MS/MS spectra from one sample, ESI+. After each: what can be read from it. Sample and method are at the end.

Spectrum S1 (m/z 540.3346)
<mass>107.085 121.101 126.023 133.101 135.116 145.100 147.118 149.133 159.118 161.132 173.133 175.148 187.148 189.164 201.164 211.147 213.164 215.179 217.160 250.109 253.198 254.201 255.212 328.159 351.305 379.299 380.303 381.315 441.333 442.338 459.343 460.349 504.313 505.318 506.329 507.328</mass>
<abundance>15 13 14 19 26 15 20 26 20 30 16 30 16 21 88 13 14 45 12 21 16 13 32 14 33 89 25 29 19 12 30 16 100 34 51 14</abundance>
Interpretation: The ion is C29H50NO6S+. Class: Steroids and steroid derivatives. Confidence 0.97. RT = 5.2 min.
Peaks:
  m/z 107.085 C8H11+
  m/z 121.101 C9H13+
  m/z 133.101 C10H13+
  m/z 135.116 C10H15+
  m/z 145.100 C11H13+
  m/z 147.118 C11H15+
  m/z 161.132 C12H17+
  m/z 173.133 C13H17+
  m/z 175.148 C13H19+
  m/z 187.148 C14H19+
  m/z 189.164 C14H21+
  m/z 201.164 C15H21+
  m/z 211.147 C16H19+
  m/z 213.164 C16H21+
  m/z 215.179 C16H23+
  m/z 253.198 C16H29S+
  m/z 351.305 C26H39+
  m/z 379.299 C27H39O+
  m/z 381.315 C27H41O+
  m/z 504.313 C29H46NO4S+ (2 H2O lost)

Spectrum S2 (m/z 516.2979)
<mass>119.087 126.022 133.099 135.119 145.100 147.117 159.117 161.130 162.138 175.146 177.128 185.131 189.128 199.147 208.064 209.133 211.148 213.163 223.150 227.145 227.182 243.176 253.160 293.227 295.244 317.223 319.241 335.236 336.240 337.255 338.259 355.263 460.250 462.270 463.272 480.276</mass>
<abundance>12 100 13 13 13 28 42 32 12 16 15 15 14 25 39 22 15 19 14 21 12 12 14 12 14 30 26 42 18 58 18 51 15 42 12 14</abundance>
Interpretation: C26H46NO7S+; most likely C26H45NO7S as [M+H]+. No structure assigned. Class: Steroids and steroid derivatives. Confidence 0.94. RT = 3.9 min.
Peaks:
  m/z 126.022 C2H8NO3S+
  m/z 147.117 C11H15+
  m/z 159.117 C12H15+
  m/z 189.128 C13H17O+
  m/z 208.064 C7H14NO4S+
  m/z 209.133 C16H17+
  m/z 211.148 C16H19+
  m/z 213.163 C16H21+
  m/z 227.182 C14H27S+
  m/z 319.241 C24H31+
  m/z 335.236 C24H31O+
  m/z 337.255 C21H37OS+
  m/z 355.263 C24H35O2+
  m/z 480.276 C26H42NO5S+ (2 H2O lost)
Structure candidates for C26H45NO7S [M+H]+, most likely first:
  taurohyocholic acid, CC(CCC(=O)NCCS(=O)(=O)O)C1CCC2C3C(O)C(O)C4CC(O)CCC4(C)C3CCC12C, p=30%
  CC(CCC(=O)NCCS(=O)(=O)O)C1CCC2C3(O)CCC4CC(O)CCC4(C)C3CC(O)C12C, p=5%
  CC(CCC(=O)NCCS(=O)(=O)O)C1CCC2C3CC(O)C4CC(O)CCC4(C)C3CC(O)C12C, p=3%
  something else, p=62%

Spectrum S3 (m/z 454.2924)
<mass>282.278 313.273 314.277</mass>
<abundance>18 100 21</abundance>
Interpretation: [M+H]+ of LPE 16:0, C21H44NO7P (rule-based lipid annotation). Branching and the place of the chain on the backbone are not determined. RT = 5.8 min.
Peaks:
  m/z 282.278 C18H36NO+
  m/z 313.273 C19H37O3+

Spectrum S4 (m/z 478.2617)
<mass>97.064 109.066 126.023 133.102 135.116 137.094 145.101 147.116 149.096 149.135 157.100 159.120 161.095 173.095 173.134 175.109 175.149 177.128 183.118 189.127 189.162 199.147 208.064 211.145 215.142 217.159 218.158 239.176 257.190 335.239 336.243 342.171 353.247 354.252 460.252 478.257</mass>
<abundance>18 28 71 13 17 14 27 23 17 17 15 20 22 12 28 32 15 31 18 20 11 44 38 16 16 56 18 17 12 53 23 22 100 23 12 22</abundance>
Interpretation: C26H40NO5S+; most likely C26H39NO5S as [M+H]+. No structure assigned. Class: Steroids and steroid derivatives. Confidence 0.90. RT = 4.8 min.
Peaks:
  m/z 97.064 C6H9O+
  m/z 133.102 C10H13+
  m/z 135.116 C10H15+
  m/z 145.101 C11H13+
  m/z 147.116 C11H15+
  m/z 149.096 C10H13O+
  m/z 157.100 C12H13+
  m/z 159.120 C9H19S+
  m/z 161.095 C11H13O+
  m/z 173.095 C12H13O+
  m/z 175.149 C13H19+
  m/z 177.128 C12H17O+
  m/z 189.127 C13H17O+
  m/z 199.147 C15H19+
  m/z 208.064 C7H14NO4S+
  m/z 215.142 C15H19O+
  m/z 217.159 C15H21O+
  m/z 257.190 C18H25O+
  m/z 335.239 C21H35OS+
  m/z 353.247 C24H33O2+
  m/z 460.252 C26H38NO4S+ (H2O lost)
  m/z 478.257 C26H40NO5S+ (precursor)
Structure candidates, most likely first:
  CC(CCC(=O)NCCS(=O)(=O)O)C1CCC2C3C=CC4=CC(=O)CCC4(C)C3CCC12C as [M+H]+ (in silico), p=17%
  CC(CCC(=O)NCCS(=O)(=O)O)C1CCC2C3C(O)CC4=CC(=O)CCC4(C)C3CCC12C as [M+H-H2O]+, p=6%
  something else, p=77%

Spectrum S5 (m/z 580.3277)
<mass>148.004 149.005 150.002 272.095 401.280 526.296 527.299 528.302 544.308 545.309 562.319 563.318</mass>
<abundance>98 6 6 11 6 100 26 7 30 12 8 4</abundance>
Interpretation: C29H51NNaO7S+; most likely C29H51NO7S as [M+Na]+. No structure assigned. Class: Steroids and steroid derivatives. Confidence 0.98. RT = 4.7 min.
Peaks:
  m/z 148.004 C2H7NNaO3S+
  m/z 272.095 C12H18NO4S+
  m/z 562.319 C29H49NNaO6S+ (H2O lost)
Structure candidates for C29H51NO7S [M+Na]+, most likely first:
  CC(CCCC(C)C1CCC2C3C(O)CC4CC(O)CCC4(C)C3CC(O)C12C)C(=O)NCCS(=O)(=O)O, p=30%
  something else, p=70%

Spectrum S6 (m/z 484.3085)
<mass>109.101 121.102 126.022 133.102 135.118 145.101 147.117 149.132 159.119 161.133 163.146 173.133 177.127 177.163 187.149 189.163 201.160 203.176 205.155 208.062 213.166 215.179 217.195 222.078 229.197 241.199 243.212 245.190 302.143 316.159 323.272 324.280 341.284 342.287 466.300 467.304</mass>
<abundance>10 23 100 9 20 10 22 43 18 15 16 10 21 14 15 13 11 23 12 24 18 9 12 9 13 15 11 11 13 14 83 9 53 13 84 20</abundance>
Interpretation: [M+H]+, C26H45NO5S, CC(CCC(=O)NCCS(=O)(=O)O)C1CCC2C3CCC4CC(O)CCC4(C)C3CCC12C, Taurolithocholic acid [level 2] Could also be CC(CCC(=O)NCCS(=O)(=O)O)C1CCC2C3CCC4CCCCC4(C)C3CC(O)C12C. Class: Lipids and lipid-like molecules > Steroids and steroid derivatives. RT = 5.2 min.
Peaks:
  m/z 109.101 C8H13+
  m/z 126.022 C2H8NO3S+
  m/z 147.117 C11H15+
  m/z 149.132 C11H17+
  m/z 173.133 C13H17+
  m/z 177.127 C12H17O+
  m/z 177.163 C13H21+
  m/z 189.163 C14H21+
  m/z 215.179 C16H23+
  m/z 217.195 C16H25+
  m/z 241.199 C15H29S+
  m/z 245.190 C17H25O+
  m/z 323.272 C24H35+
  m/z 341.284 C24H37O+

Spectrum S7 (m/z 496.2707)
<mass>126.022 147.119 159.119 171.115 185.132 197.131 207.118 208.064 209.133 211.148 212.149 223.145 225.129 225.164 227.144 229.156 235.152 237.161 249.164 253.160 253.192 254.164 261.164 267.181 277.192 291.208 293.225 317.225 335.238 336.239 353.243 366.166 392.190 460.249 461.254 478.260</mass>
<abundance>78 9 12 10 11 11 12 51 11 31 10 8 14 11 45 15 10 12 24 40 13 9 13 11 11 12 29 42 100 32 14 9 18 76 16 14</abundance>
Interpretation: The ion is C26H42NO6S+. Class: Steroids and steroid derivatives. Confidence 1.00. RT = 4.0 min.
Peaks:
  m/z 126.022 C2H8NO3S+
  m/z 159.119 C9H19S+
  m/z 185.132 C14H17+
  m/z 208.064 C7H14NO4S+
  m/z 209.133 C16H17+
  m/z 211.148 C16H19+
  m/z 225.164 C17H21+
  m/z 227.144 C16H19O+
  m/z 235.152 C15H23S+
  m/z 249.164 C19H21+
  m/z 261.164 C20H21+
  m/z 267.181 C12H27O6+
  m/z 293.225 C22H29+
  m/z 317.225 C24H29+
  m/z 335.238 C24H31O+
  m/z 392.190 C21H30NO4S+

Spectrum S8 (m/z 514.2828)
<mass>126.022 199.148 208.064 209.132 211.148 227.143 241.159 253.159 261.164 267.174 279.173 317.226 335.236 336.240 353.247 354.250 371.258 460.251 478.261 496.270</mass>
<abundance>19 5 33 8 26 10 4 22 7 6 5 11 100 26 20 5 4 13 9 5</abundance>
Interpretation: C26H44NO7S+; most likely C26H43NO7S as [M+H]+. No structure assigned. Class: Steroids and steroid derivatives. Confidence 0.96. RT = 4.0 min.
Peaks:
  m/z 126.022 C2H8NO3S+
  m/z 199.148 C15H19+
  m/z 208.064 C7H14NO4S+
  m/z 209.132 C16H17+
  m/z 211.148 C16H19+
  m/z 227.143 C16H19O+
  m/z 241.159 C17H21O+
  m/z 253.159 C18H21O+
  m/z 261.164 C20H21+
  m/z 267.174 C19H23O+
  m/z 317.226 C24H29+
  m/z 335.236 C24H31O+
  m/z 353.247 C24H33O2+
  m/z 371.258 C24H35O3+
  m/z 460.251 C26H38NO4S+ (3 H2O lost)
  m/z 478.261 C26H40NO5S+ (2 H2O lost)
Structure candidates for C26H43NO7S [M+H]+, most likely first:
  7-oxo-taurodeoxycholate, CC(CCC(=O)NCCS(=O)(=O)O)C1CCC2C3C(=O)CC4CC(O)CCC4(C)C3CC(O)C12C, p=49%
  CC(CCC(=O)NCCS(=O)(=O)O)C1CCC23C4C(CC(O)C12C)C1(C)CCC(O)CC1CC43O, p=3%
  something else, p=48%

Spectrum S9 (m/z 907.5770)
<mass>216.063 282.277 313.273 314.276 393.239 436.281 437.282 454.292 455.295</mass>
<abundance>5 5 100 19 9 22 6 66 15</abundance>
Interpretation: The ion is C42H89N2O14P2+. Class: Glycerophospholipids. Confidence 0.99. RT = 5.8 min.
Peaks:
  m/z 216.063 C5H15NO6P+
  m/z 313.273 C19H37O3+
  m/z 436.281 C21H43NO6P+
  m/z 454.292 C21H45NO7P+

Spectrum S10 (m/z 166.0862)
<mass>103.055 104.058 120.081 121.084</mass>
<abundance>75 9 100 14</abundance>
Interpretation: Best structure, with high confidence: Phenylalanine, NC(Cc1ccccc1)C(=O)O (C9H11NO2, [M+H]+). Class: Carboxylic acids and derivatives. Confidence 0.92. RT = 0.5 min.
Peaks:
  m/z 103.055 C8H7+ (CH5NO2 lost)
  m/z 120.081 C8H10N+ phenylalanine immonium
Structure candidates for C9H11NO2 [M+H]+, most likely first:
  Phenylalanine, NC(Cc1ccccc1)C(=O)O, p=92%
  something else, p=8%

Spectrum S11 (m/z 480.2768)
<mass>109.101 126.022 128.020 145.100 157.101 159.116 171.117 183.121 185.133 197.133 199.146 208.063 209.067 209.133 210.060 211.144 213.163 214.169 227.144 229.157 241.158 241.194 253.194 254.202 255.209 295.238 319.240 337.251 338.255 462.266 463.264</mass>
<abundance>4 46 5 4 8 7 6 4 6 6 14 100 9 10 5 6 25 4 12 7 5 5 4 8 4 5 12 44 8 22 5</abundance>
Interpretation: The ion is C26H42NO5S+. Class: Steroids and steroid derivatives. Confidence 1.00. RT = 4.1 min.
Peaks:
  m/z 109.101 C8H13+
  m/z 126.022 C2H8NO3S+
  m/z 157.101 C12H13+
  m/z 159.116 C12H15+
  m/z 171.117 C13H15+
  m/z 185.133 C14H17+
  m/z 208.063 C7H14NO4S+
  m/z 209.133 C16H17+
  m/z 241.158 C17H21O+
  m/z 241.194 C18H25+
  m/z 462.266 C26H40NO4S+ (H2O lost)

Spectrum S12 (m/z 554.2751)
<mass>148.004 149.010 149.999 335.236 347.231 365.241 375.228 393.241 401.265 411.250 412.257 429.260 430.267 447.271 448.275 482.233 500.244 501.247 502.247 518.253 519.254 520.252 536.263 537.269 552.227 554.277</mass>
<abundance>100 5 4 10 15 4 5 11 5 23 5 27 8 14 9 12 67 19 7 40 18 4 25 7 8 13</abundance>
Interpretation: The ion is C26H45NNaO8S+. Class: Steroids and steroid derivatives. Confidence 0.99. RT = 3.9 min.
Peaks:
  m/z 148.004 C2H7NNaO3S+
  m/z 149.999 C5H5NNaOS+
  m/z 335.236 C24H31O+
  m/z 401.265 C23H38NaO4+
  m/z 429.260 C24H38NaO5+
  m/z 447.271 C24H40NaO6+
  m/z 536.263 C26H43NNaO7S+ (H2O lost)
  m/z 554.277 C26H45NNaO8S+ (precursor)

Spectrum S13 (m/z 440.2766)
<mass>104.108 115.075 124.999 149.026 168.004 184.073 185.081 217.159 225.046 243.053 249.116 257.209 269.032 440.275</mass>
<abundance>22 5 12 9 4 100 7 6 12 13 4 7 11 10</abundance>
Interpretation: [M+H]+ of LPC 12:0, C20H42NO7P (rule-based lipid annotation). RT = 4.9 min.
Peaks:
  m/z 115.075 C6H11O2+
  m/z 124.999 C2H6O4P+
  m/z 184.073 C5H15NO4P+
  m/z 185.081 C9H13O4+
  m/z 217.159 C15H21O+
  m/z 440.275 C20H43NO7P+ (precursor)

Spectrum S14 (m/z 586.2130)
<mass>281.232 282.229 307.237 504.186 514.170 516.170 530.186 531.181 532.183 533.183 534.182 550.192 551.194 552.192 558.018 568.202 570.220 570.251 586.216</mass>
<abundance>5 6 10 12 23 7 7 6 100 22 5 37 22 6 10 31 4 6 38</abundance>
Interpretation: Formula only (level 4): C27H30F2N7O4P, [M+H]+. RT = 3.9 min.
Peaks:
  m/z 552.192 C26H28FN7O4P+ (CH3F lost)
  m/z 568.202 C27H29F2N7O3P+ (H2O lost)
  m/z 586.216 C27H31F2N7O4P+ (precursor)

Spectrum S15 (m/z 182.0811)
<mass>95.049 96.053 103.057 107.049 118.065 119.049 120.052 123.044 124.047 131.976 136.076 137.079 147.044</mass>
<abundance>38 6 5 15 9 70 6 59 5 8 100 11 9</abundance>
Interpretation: C9H11NO3, [M+H]+: Tyrosine or an isomer (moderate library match). C(N)(Cc1ccc(O)cc1)C(=O)O The isomer o-Tyrosine (NC(Cc1ccccc1O)C(=O)O) fits about as well. Compound class: Carboxylic acids and derivatives. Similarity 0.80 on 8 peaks. RT = 0.4 min.
Peaks:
  m/z 95.049 C6H7O+ (C3H5NO2 lost)
  m/z 107.049 C7H7O+ (C2H5NO2 lost)
  m/z 119.049 C8H7O+ (CH5NO2 lost)
  m/z 123.044 C7H7O2+ (C2H5NO lost)
  m/z 136.076 C8H10NO+ (CH2O2 lost)
  m/z 147.044 C9H7O2+ (H2O + NH3 lost)

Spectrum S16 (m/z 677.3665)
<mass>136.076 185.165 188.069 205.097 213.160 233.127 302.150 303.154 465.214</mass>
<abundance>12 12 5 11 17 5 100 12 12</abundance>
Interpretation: C36H49N6O7+; most likely C36H48N6O7 as [M+H]+. No structure assigned. Class: Polypeptides. Confidence 0.97. RT = 3.6 min.
Peaks:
  m/z 136.076 C8H10NO+
  m/z 185.165 C10H21N2O+
  m/z 205.097 C11H13N2O2+
  m/z 213.160 C11H21N2O2+
  m/z 302.150 C16H20N3O3+
Structure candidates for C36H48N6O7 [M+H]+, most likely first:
  CCC(C)C(N)C(=O)NC(C(=O)NC(Cc1ccc(O)cc1)C(=O)N1CCCC1C(=O)NC(Cc1c[nH]c2ccccc12)C(=O)O)C(C)C, p=20%
  CCC(C)C(NC(=O)C(N)C(C)C)C(=O)NC(Cc1ccc(O)cc1)C(=O)N1CCCC1C(=O)NC(Cc1c[nH]c2ccccc12)C(=O)O (in silico), p=13%
  something else, p=67%

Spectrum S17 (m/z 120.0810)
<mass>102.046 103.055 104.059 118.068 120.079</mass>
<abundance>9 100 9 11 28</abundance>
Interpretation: The ion is C8H10N+. May be an in-source fragment. Confidence 1.00. RT = 0.5 min.
Peaks:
  m/z 103.055 C8H7+ (NH3 lost)

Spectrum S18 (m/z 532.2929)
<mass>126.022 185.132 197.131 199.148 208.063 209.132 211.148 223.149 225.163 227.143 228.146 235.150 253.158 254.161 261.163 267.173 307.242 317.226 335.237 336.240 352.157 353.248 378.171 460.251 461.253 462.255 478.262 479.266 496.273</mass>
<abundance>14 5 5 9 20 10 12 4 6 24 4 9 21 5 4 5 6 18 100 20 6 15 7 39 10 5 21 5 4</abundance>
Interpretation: C26H46NO8S+; most likely C26H45NO8S as [M+H]+. No structure assigned. Class: Steroids and steroid derivatives. Confidence 0.99. RT = 3.9 min.
Peaks:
  m/z 126.022 C2H8NO3S+
  m/z 185.132 C14H17+
  m/z 199.148 C15H19+
  m/z 208.063 C7H14NO4S+
  m/z 209.132 C16H17+
  m/z 211.148 C16H19+
  m/z 223.149 C17H19+
  m/z 225.163 C17H21+
  m/z 227.143 C16H19O+
  m/z 235.150 C15H23S+
  m/z 253.158 C18H21O+
  m/z 261.163 C20H21+
  m/z 267.173 C19H23O+
  m/z 307.242 C23H31+
  m/z 317.226 C24H29+
  m/z 335.237 C24H31O+
  m/z 353.248 C24H33O2+
  m/z 460.251 C26H38NO4S+ (H8O4 lost)
  m/z 478.262 C26H40NO5S+ (3 H2O lost)
  m/z 496.273 C26H42NO6S+ (2 H2O lost)
Structure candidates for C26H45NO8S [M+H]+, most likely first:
  CC(CCC(=O)NCCS(=O)(=O)O)C1CCC2(O)C3C(O)CC4CC(O)CC(O)C4(C)C3CCC12C, p=4%
  CC(CCC(=O)NCCS(=O)(=O)O)C1CCC2C3C(O)C(O)C4CC(O)CCC4(C)C3CC(O)C12C (in silico), p=3%
  CC(CCC(=O)NCCS(=O)(=O)O)C1CCC2C3C(O)CC4CC(O)CC(O)C4(C)C3CC(O)C12C (in silico), p=3%
  something else, p=90%

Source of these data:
Organism listed for the study: Chordata
Mass spectrometer: maXis
Run details: health: no disease reported; extract: methanol (100%); animal group: birds; material: feces (bile acid extract); method: C18 reverse phase, ESI positive, maXis Impact HD
Title: TEST Bile Acids
Keywords: Bile Acids
Repository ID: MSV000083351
